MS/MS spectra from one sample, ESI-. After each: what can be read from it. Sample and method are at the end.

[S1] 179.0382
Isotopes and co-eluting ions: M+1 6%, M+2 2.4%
[59.0135,1.000](C2H3O2-) [78.9588,0.060] [92.0265,0.048] [93.0343,0.017] [96.9692,0.039]
Which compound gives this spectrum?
Formula only (level 4): C6H12O4S, [M-H]-. Elutes at 25 s. Collision energy 35.

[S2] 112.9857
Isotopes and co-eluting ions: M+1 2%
[40.0189,0.022] [41.0029,0.078] [68.9955,1.000](CF3- (CO2 lost)) [112.9853,0.012](C2F3O2- precursor)
Which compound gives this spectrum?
Composition C2F3O2-; not identified further. Class: Carboxylic acids and derivatives. Possibly formed in the source. Elutes at 9 s. Collision energy 35.

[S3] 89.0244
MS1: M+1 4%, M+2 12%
[41.0029,0.206](C2HO- (CH4O2 lost)) [41.9982,0.052] [42.0092,0.128] [43.0186,1.000](C2H3O- (CH2O2 lost)) [45.9932,0.034] [50.0344,0.017] [59.0136,0.074](C2H3O2- (CH2O lost)) [60.9929,0.047](CHO3- (C2H4 lost)) [89.0212,0.091] [89.0241,0.557](C3H5O3- precursor)
What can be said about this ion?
Composition C3H5O3-; not identified further. Elutes at 22 s. Collision energy 35.

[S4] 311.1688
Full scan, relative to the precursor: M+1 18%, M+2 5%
[59.0135,0.034] [79.9571,0.030] [170.0038,0.033] [183.0117,1.000](C8H7O3S-) [184.0195,0.165](C8H8O3S-•) [197.0273,0.110](C9H9O3S-) [198.0350,0.051] [239.0745,0.019] [274.8802,0.021] [311.1683,0.877](C17H27O3S- precursor)
Best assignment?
C17H27O3S-; most likely C17H28O3S as [M-H]-. No structure assigned. Class: Benzene and substituted derivatives. Elutes at 17 s. Collision energy 35.
Structure candidates for C17H28O3S [M-H]-, most likely first: 4-undecan-3-ylbenzenesulfonic acid, CCCCCCCCC(CC)c1ccc(S(=O)(=O)O)cc1: 0.13; 4-undecan-6-ylbenzenesulfonic acid, CCCCCC(CCCCC)c1ccc(S(=O)(=O)O)cc1: 0.11; C11-LAS, CCCCCCC(CCCC)c1ccc(S(=O)(=O)O)cc1: 0.07; 4-undecan-2-ylbenzenesulfonic acid, CCCCCCCCCC(C)c1ccc(S(=O)(=O)O)cc1: 0.07; something else: 0.62

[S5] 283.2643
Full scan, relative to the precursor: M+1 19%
[59.0135,0.015](C2H3O2-) [61.9881,0.005] [116.9284,0.006] [283.2634,1.000](C18H35O2- precursor)
Which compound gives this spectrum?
Composition C18H35O2-; not identified further. Elutes at 20 s. Collision energy 35.

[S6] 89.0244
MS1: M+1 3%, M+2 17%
[41.0029,0.227](C2HO- (CH4O2 lost)) [41.9982,0.064] [42.0092,0.161] [43.0186,1.000](C2H3O- (CH2O2 lost)) [44.9980,0.024] [45.9931,0.059] [59.0136,0.080](C2H3O2- (CH2O lost)) [60.9929,0.031] [71.0136,0.030] [89.0242,0.580](C3H5O3- precursor)
Annotation?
Composition C3H5O3-; not identified further. Elutes at 12 s. Collision energy 35.

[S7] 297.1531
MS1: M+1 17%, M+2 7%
[59.0136,0.065](C2H3O2-) [61.9881,0.072] [68.9955,0.184] [78.9587,0.122] [112.9853,0.298] [149.0092,0.318] [183.0118,1.000](C8H7O3S-) [184.0197,0.232](C8H8O3S-•) [197.0275,0.080](C9H9O3S-) [297.1530,0.809](C16H25O3S- precursor)
Annotation?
C16H25O3S-; most likely C16H26O3S as [M-H]-. No structure assigned. Class: Benzene and substituted derivatives. Elutes at 14 s. Collision energy 35.

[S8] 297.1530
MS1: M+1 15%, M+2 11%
[59.0137,0.041](C2H3O2-) [68.9957,0.137] [78.9590,0.074] [112.9855,0.212] [149.0093,0.275] [183.0118,1.000](C8H7O3S-) [184.0198,0.144](C8H8O3S-•) [197.0276,0.078](C9H9O3S-) [198.0354,0.047] [297.1524,0.784](C16H25O3S- precursor)
Identity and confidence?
C16H25O3S-; most likely C16H26O3S as [M-H]-. No structure assigned. Class: Benzene and substituted derivatives. Elutes at 19 s. Collision energy 35.

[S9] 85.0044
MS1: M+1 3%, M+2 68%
[40.0063,0.080] [41.0142,0.092] [41.9982,1.000](CNO- (HNCO lost)) [45.9931,0.306] [57.9931,0.032] [61.9597,0.026] [71.9945,0.023] [85.0041,0.470](C2HN2O2- precursor)
Which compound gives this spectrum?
Composition C2HN2O2-; not identified further. Elutes at 21 s. Collision energy 35.

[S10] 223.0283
[42.9994,0.027] [59.0135,1.000](C2H3O2-) [59.9670,0.071] [61.9881,0.236] [74.9905,0.840](C2H3OS-) [93.0010,0.516](C2H5O2S-) [141.0165,0.092] [149.0092,0.337](C4H5O6- (C3H6S lost)) [206.9968,0.039] [223.0278,0.615](C7H11O6S- precursor)
What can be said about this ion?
Formula only (level 4): ion C7H11O6S-; adduct uncertain. Elutes at 12 s. Collision energy 35.

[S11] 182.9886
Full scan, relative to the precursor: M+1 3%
[40.0189,0.010] [68.9955,1.000](CF3-) [112.9853,0.327](C2F3O2- (CHF3 lost))
What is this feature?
Composition C3HF6O2-; not identified further. Elutes at 23 s. Collision energy 35.

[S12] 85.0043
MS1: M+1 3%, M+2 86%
[40.0063,0.086] [41.0142,0.056] [41.9982,1.000](CNO- (HNCO lost)) [45.9931,0.338] [57.9931,0.045](CNO2- (HCN lost)) [63.0528,0.018] [66.9050,0.025] [69.0790,0.022] [85.0041,0.435](C2HN2O2- precursor)
Identity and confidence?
Composition C2HN2O2-; not identified further. Elutes at 26 s. Collision energy 35.

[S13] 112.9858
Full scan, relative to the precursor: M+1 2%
[40.0189,0.033] [41.0029,0.049] [68.9955,1.000](CF3- (CO2 lost)) [112.9853,0.014](C2F3O2- precursor)
Identity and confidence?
Composition C2F3O2-; not identified further. Class: Carboxylic acids and derivatives. Possibly formed in the source. Elutes at 23 s. Collision energy 35.

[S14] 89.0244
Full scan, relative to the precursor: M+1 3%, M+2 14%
[41.0029,0.258](C2HO- (CH4O2 lost)) [41.9982,0.041] [42.0092,0.122] [43.0186,1.000](C2H3O- (CH2O2 lost)) [45.9931,0.056] [59.0135,0.063](C2H3O2- (CH2O lost)) [60.9929,0.042](CHO3- (C2H4 lost)) [86.9183,0.017] [89.0241,0.589](C3H5O3- precursor)
What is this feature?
Composition C3H5O3-; not identified further. Elutes at 17 s. Collision energy 35.

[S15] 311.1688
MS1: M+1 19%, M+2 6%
[59.0137,0.026] [61.9883,0.035] [79.9573,0.040] [170.0041,0.041] [183.0119,1.000](C8H7O3S-) [184.0197,0.146](C8H8O3S-•) [197.0276,0.102](C9H9O3S-) [198.0353,0.054] [274.8807,0.017] [311.1684,0.774](C17H27O3S- precursor)
Which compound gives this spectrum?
C17H27O3S-; most likely C17H28O3S as [M-H]-. No structure assigned. Class: Benzene and substituted derivatives. Elutes at 11 s. Collision energy 35.
Structure candidates for C17H28O3S [M-H]-, most likely first: 4-undecan-3-ylbenzenesulfonic acid, CCCCCCCCC(CC)c1ccc(S(=O)(=O)O)cc1: 0.13; 4-undecan-6-ylbenzenesulfonic acid, CCCCCC(CCCCC)c1ccc(S(=O)(=O)O)cc1: 0.11; C11-LAS, CCCCCCC(CCCC)c1ccc(S(=O)(=O)O)cc1: 0.07; 4-undecan-2-ylbenzenesulfonic acid, CCCCCCCCCC(C)c1ccc(S(=O)(=O)O)cc1: 0.07; something else: 0.62

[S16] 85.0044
[40.0064,0.065] [41.9982,1.000](CNO- (HNCO lost)) [45.9931,0.313] [56.0663,0.031] [57.9932,0.053](CNO2- (HCN lost)) [85.0041,0.479](C2HN2O2- precursor)
Identity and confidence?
Composition C2HN2O2-; not identified further. Elutes at 16 s. Collision energy 35.

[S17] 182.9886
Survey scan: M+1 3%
[61.9881,0.011] [68.9955,1.000](CF3-) [112.9853,0.321](C2F3O2- (CHF3 lost))
What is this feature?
Composition C3HF6O2-; not identified further. Class: Organooxygen compounds. Elutes at 9 s. Collision energy 35.

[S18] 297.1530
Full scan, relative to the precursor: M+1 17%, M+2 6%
[59.0136,0.066](C2H3O2-) [68.9954,0.174] [78.9588,0.067] [112.9853,0.196] [149.0092,0.199] [183.0117,1.000](C8H7O3S-) [184.0194,0.182](C8H8O3S-•) [197.0272,0.083](C9H9O3S-) [198.0351,0.044] [297.1525,0.984](C16H25O3S- precursor)
What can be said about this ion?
C16H25O3S-; most likely C16H26O3S as [M-H]-. No structure assigned. Class: Benzene and substituted derivatives. Elutes at 24 s. Collision energy 35.

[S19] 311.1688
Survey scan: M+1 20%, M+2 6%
[59.0136,0.020] [61.9881,0.021] [79.9572,0.024] [119.0499,0.016] [170.0038,0.027] [183.0117,1.000](C8H7O3S-) [184.0195,0.144](C8H8O3S-•) [197.0274,0.096](C9H9O3S-) [198.0352,0.054] [311.1683,0.837](C17H27O3S- precursor)
What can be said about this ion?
C17H27O3S-; most likely C17H28O3S as [M-H]-. No structure assigned. Class: Benzene and substituted derivatives. Elutes at 21 s. Collision energy 35.
Structure candidates for C17H28O3S [M-H]-, most likely first: 4-undecan-3-ylbenzenesulfonic acid, CCCCCCCCC(CC)c1ccc(S(=O)(=O)O)cc1: 0.13; 4-undecan-6-ylbenzenesulfonic acid, CCCCCC(CCCCC)c1ccc(S(=O)(=O)O)cc1: 0.11; C11-LAS, CCCCCCC(CCCC)c1ccc(S(=O)(=O)O)cc1: 0.07; 4-undecan-2-ylbenzenesulfonic acid, CCCCCCCCCC(C)c1ccc(S(=O)(=O)O)cc1: 0.07; something else: 0.62

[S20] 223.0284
[42.9994,0.023] [59.0135,0.590](C2H3O2-) [59.9669,0.071] [61.9881,0.063] [74.9905,1.000](C2H3OS-) [93.0010,0.541](C2H5O2S-) [141.0167,0.063] [149.0092,0.314](C4H5O6- (C3H6S lost)) [206.9963,0.041](C6H7O6S- (CH4 lost)) [223.0278,0.642](C7H11O6S- precursor)
What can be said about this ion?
The ion is best explained as C7H11O6S-. Elutes at 23 s. Collision energy 35.

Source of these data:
Source: Homo sapiens
Mass spectrometer: Thermo Orbitrap Fusion Lumos Tribrid
Preparation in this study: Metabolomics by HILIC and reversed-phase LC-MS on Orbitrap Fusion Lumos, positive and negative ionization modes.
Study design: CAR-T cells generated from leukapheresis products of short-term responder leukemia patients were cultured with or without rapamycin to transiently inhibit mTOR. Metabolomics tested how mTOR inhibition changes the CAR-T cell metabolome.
Material: CAR-T cells
Treatment: rapamycin (mTOR inhibitor)
Method: HILIC negative mode
Health: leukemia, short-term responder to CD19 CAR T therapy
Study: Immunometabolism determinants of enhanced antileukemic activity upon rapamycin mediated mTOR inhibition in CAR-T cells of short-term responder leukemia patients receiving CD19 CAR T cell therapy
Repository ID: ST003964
